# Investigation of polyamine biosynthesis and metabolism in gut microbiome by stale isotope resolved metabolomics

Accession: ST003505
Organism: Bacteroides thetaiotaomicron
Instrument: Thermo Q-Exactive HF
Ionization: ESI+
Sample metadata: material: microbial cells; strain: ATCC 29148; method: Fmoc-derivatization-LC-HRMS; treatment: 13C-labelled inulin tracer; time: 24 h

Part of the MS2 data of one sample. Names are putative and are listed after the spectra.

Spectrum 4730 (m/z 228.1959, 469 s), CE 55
medium [4-15%]:
93.071 [C7H9+] 133.101 [C10H13+ loss of C3H13NO2] 179.086
strong [15-50%]:
55.055 [C4H7+] 69.071 [C5H9+] 83.086 [C6H11+] 109.102 [C8H13+]
very strong [above 50% of base peak]:
67.055 [C5H7+] 81.071 [C6H9+] 95.086 [C7H11+]
Spectrum 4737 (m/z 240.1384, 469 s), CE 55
medium [4-15%]:
180.089
strong [15-50%]:
178.078 [C14H10+•]
very strong [above 50% of base peak]:
179.086 [C14H11+ loss of C2H7NO]
Spectrum 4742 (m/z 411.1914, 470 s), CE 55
medium [4-15%]:
127.087 [C6H11N2O+] 128.071 [C6H10NO2+] 129.103 [C6H13N2O+] 130.087 [C6H12NO2+] 180.089 241.054 273.044
strong [15-50%]:
178.078 [C14H10+•]
very strong [above 50% of base peak]:
84.081 [C5H10N+] 179.086 [C14H11+]
Spectrum 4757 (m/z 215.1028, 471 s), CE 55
medium [4-15%]:
82.066 [C5H8N+] 98.061 [C5H8NO+] 110.060 [C6H8NO+]
strong [15-50%]:
56.050 [C3H6N+] 100.076 [C5H10NO+] 128.071 [C6H10NO2+ loss of C3H5NO2] 175.030 176.014
very strong [above 50% of base peak]:
84.081 [C5H10N+] 127.087 [C6H11N2O+ loss of C3H4O3]
Spectrum 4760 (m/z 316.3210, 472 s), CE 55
medium [4-15%]:
85.102 [C6H13+] 272.295 [C17H38NO+ loss of C2H4O]
strong [15-50%]:
57.071 [C4H9+] 71.086 [C5H11+] 102.092 298.311
very strong [above 50% of base peak]:
70.066 88.076 106.087 316.321 [C19H42NO2+ (precursor)]
Spectrum 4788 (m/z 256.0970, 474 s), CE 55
medium [4-15%]:
56.050 [C3H6N+] 177.070 [C14H9+ loss of CH5NO3] 180.089 193.089 [C14H11N+•] 203.025
strong [15-50%]:
176.014 194.097 [C14H12N+ loss of CH2O3]
very strong [above 50% of base peak]:
165.070 [C13H9+ loss of C2H5NO3] 178.078 [C14H10+•] 179.086 [C14H11+ loss of CH3NO3]
Spectrum 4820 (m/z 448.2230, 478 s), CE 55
medium [4-15%]:
84.081 [C5H10N+] 154.074 180.089 181.134 [C10H17N2O+]
strong [15-50%]:
70.066 [C4H8N+] 125.071 [C6H9N2O+] 178.078 [C14H10+•] 209.129 [C11H17N2O2+]
very strong [above 50% of base peak]:
179.086 [C14H11+]
Spectrum 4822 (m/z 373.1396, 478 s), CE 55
medium [4-15%]:
180.089 187.075 [C12H11O2+] 304.869
strong [15-50%]:
178.078 [C14H10+•]
very strong [above 50% of base peak]:
179.086 [C14H11+]
Spectrum 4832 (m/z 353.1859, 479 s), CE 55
medium [4-15%]:
72.082 [C4H10N+] 98.061 [C5H8NO+] 180.089
strong [15-50%]:
114.092 [C6H12NO+] 115.087 [C5H11N2O+]
very strong [above 50% of base peak]:
178.078 [C14H10+•] 179.086 [C14H11+]
Spectrum 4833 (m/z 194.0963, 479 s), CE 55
medium [4-15%]:
107.050 152.062 [C12H8+•] 166.078 [C13H10+•] 190.003
strong [15-50%]:
56.966 135.044 165.070 [C13H9+ loss of CH3N] 167.086 [C13H11+ loss of HCN] 177.070 [C14H9+ loss of NH3]
very strong [above 50% of base peak]:
194.097 [C14H12N+ (precursor)]
Spectrum 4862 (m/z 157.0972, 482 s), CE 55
medium [4-15%]:
60.045 [C2H6NO+ loss of C5H7NO] 78.998 97.008 106.992 125.003
strong [15-50%]:
55.055 [C4H7+] 72.082 [C4H10N+ loss of C3H3NO2] 115.087 [C5H11N2O+ loss of C2H2O]
very strong [above 50% of base peak]:
98.061 [C5H8NO+ loss of C2H5NO]
Spectrum 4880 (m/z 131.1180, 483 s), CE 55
medium [4-15%]:
60.045 [C2H6NO+ loss of C4H9N] 72.045 [C3H6NO+ loss of C3H9N] 78.998 80.932 88.113 [C5H14N+ loss of HNCO] 122.020 131.118 [C6H15N2O+ (precursor)]
strong [15-50%]:
97.008
very strong [above 50% of base peak]:
72.082 [C4H10N+ loss of C2H5NO] 114.092 [C6H12NO+ loss of NH3]
Spectrum 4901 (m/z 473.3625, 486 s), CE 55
strong [15-50%]:
93.070 [C7H9+] 105.070 [C8H9+] 119.086 [C9H11+] 133.101 [C10H13+]
very strong [above 50% of base peak]:
81.071 [C6H9+] 95.086 [C7H11+] 107.086 [C8H11+] 121.102 [C9H13+] 178.078 [C14H10+•] 179.086 [C14H11+]
Spectrum 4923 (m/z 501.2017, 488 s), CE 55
medium [4-15%]:
91.055 [C7H7+] 119.049 [C8H7O+] 180.089
strong [15-50%]:
70.066 [C4H8N+] 116.071 [C5H10NO2+] 136.076 [C8H10NO+]
very strong [above 50% of base peak]:
178.078 [C14H10+•] 179.086 [C14H11+]
Spectrum 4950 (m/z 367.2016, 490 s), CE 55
medium [4-15%]:
56.966 69.071 [C5H9+] 112.076 [C6H10NO+] 128.107 [C7H14NO+] 180.089 190.002
strong [15-50%]:
86.097 [C5H12N+] 129.102 [C6H13N2O+] 178.078 [C14H10+•]
very strong [above 50% of base peak]:
179.086 [C14H11+]
Spectrum 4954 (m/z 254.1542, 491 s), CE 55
medium [4-15%]:
72.082 [C4H10N+] 84.081 [C5H10N+] 180.089
strong [15-50%]:
58.066 [C3H8N+] 178.078 [C14H10+•]
very strong [above 50% of base peak]:
179.086 [C14H11+ loss of C3H9NO]
Spectrum 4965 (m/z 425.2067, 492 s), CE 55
medium [4-15%]:
95.086 [C7H11+] 127.087 [C6H11N2O+] 128.071 [C6H10NO2+] 129.103 [C6H13N2O+] 130.086 [C6H12NO2+] 180.089
strong [15-50%]:
84.081 [C5H10N+]
very strong [above 50% of base peak]:
178.078 [C14H10+•] 179.086 [C14H11+]
Spectrum 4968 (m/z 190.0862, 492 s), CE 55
medium [4-15%]:
117.070 132.081 [C9H10N+ loss of C2H2O2] 143.073 172.076 [C11H10NO+ loss of H2O] 178.078 179.087
strong [15-50%]:
118.066 [C8H8N+ loss of C3H4O2]
very strong [above 50% of base peak]:
130.065 [C9H8N+ loss of C2H4O2] 144.081 [C10H10N+ loss of CH2O2]
Spectrum 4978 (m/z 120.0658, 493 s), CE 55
medium [4-15%]:
76.076 [C3H10NO+ loss of CO2] 91.055 103.055
very strong [above 50% of base peak]:
58.066 [C3H8N+ loss of CH2O3]
Spectrum 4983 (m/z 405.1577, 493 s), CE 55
medium [4-15%]:
165.070 [C13H9+] 165.102 [C9H13N2O+] 186.008
strong [15-50%]:
180.089
very strong [above 50% of base peak]:
178.078 [C14H10+•] 179.086 [C14H11+]

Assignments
4730 (228.1959): Ion formula C13H26NO2+; adduct and structure open.
4737 (240.1384): Ion formula probably C16H18NO+.
Candidates for C16H14O [M+NH4]+, with the chance of each: 9-(ethenoxymethyl)-9H-fluorene, C=COCC1c2ccccc2-c2ccccc21, p=0.38; not listed, p=0.62
4742 (411.1914): Likely formula C23H26N2O5 ([M+H]+, ion C23H27N2O5+). Class: Fluorenes. Confidence 0.96.
Candidates for C23H26N2O5 [M+H]+, with the chance of each: CC(=O)NCCCCC(NC(=O)OCC1c2ccccc2-c2ccccc21)C(=O)O, p=0.26; CC(=O)NC(CCCCNC(=O)OCC1c2ccccc2-c2ccccc21)C(=O)O (in silico), p=0.09; not listed, p=0.65
4757 (215.1028): Ion formula C9H15N2O4+; adduct and structure open. Class: Carboxylic acids and derivatives.
4760 (316.3210): Ion formula C19H42NO2+; adduct and structure open. Confidence 1.00.
4788 (256.0970): Likely formula C15H13NO3 ([M+H]+, ion C15H14NO3+). Class: Fluorenes.
4820 (448.2230): Likely formula C26H29N3O4 ([M+H]+, ion C26H30N3O4+). Class: Fluorenes.
Candidates for C26H29N3O4 [M+H]+, with the chance of each: O=C(NCCCCC1NC(=O)C2CCCN2C1=O)OCC1c2ccccc2-c2ccccc21 (in silico), p=0.16; not listed, p=0.84
4822 (373.1396): Likely formula C19H17NO6 ([M+NH4]+, ion C19H21N2O6+). Class: Fluorenes. Confidence 0.95.
Candidates for C19H17NO6 [M+NH4]+, with the chance of each: O=C(O)CCC(=O)NOC(=O)OCC1c2ccccc2-c2ccccc21, p=0.17; O=C(O)CCC(=O)ONC(=O)OCC1c2ccccc2-c2ccccc21 (in silico), p=0.06; O=C(O)CCC(=O)NOC(=O)OCc1cccc2c1Cc1ccccc1-2, p=0.03; not listed, p=0.74
4832 (353.1859): Likely formula C21H24N2O3 ([M+H]+, ion C21H25N2O3+). Class: Fluorenes.
Candidates for C21H24N2O3 [M+H]+, with the chance of each: CC(=O)NCCCCNC(=O)OCC1c2ccccc2-c2ccccc21 (in silico), p=0.22; not listed, p=0.78
4833 (194.0963): Ion formula C14H12N+; adduct and structure open. Confidence 1.00.
4862 (157.0972): Ion formula C7H13N2O2+; adduct and structure open.
4880 (131.1180): Likely formula C6H14N2O ([M+H]+, ion C6H15N2O+). Class: Carboximidic acids and derivatives.
Candidates for C6H14N2O [M+H]+, with the chance of each: N-acetylputrescine, CC(=O)NCCCCN, p=0.22; not listed, p=0.78
4901 (473.3625): Ion formula C30H49O4+; adduct and structure open. Class: Prenol lipids. Confidence 1.00.
4923 (501.2017): Ion formula C29H29N2O6+; adduct and structure open. Class: Carboxylic acids and derivatives.
4950 (367.2016): Likely formula C22H26N2O3 ([M+H]+, ion C22H27N2O3+). Class: Fluorenes.
Candidates for C22H26N2O3 [M+H]+, with the chance of each: CC(=O)NCCCCCNC(=O)OCC1c2ccccc2-c2ccccc21 (in silico), p=0.22; not listed, p=0.78
4954 (254.1542): Ion formula C17H20NO+; adduct and structure open.
4965 (425.2067): Likely formula C24H28N2O5 ([M+H]+, ion C24H29N2O5+). Class: Fluorenes.
4968 (190.0862): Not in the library, but it fragments like 2-hydroxy-3-(1H-indol-3-yl)butanoic acid (CC(c1c[nH]c2ccccc12)C(O)C(=O)O) offset by -30.0106 = -CH2O. Formula C11H11NO2, [M+H]+. The link is tentative.
4978 (120.0658): Ion formula C4H10NO3+; adduct and structure open. Class: Carboxylic acids and derivatives.
Candidates for C4H9NO3 [M+H]+, with the chance of each: 2-hydroxy-N,N-dimethyl-2-oxoethanamine oxide, C[N+](C)([O-])CC(=O)O (in silico), p=0.07; 2-[hydroxy(methyl)amino]propanoic acid, CC(C(=O)O)N(C)O (in silico), p=0.04; not listed, p=0.89
4983 (405.1577): Likely formula C22H26N2O3 ([M+K]+, ion C22H26KN2O3+). Class: Fluorenes. This ion alone may not settle the call. Confidence 0.92.
